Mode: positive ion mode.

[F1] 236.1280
148.0394,19(C8H6NO2+ loss of C5H12O)  149.0233,22(C8H5O3+ loss of C5H13N)  190.0614,11(C11H10O3+•)  190.1220,9(C12H16NO+ loss of CH2O2)  192.0576,6  192.1019,14(C11H14NO2+ loss of C2H4O)  208.1333,5(C12H18NO2+ loss of CO)  210.1125,45(C11H16NO3+ loss of C2H2)  216.0571,5  218.1172,19(C13H16NO2+ loss of H2O)  220.0518,4  224.0629,7  236.1274,100(precursor)
Composition C13H18NO3+; not identified further. Estimated probability 0.98. Elutes at 534 s.

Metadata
Source given for the study: environmental samples
MS platform: Q Exactive
Preparation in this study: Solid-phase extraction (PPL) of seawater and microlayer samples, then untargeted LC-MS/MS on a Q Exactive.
Run details: extract: solid-phase extraction (PPL); setting: seaspray mesocosm; material: total organic matter
Data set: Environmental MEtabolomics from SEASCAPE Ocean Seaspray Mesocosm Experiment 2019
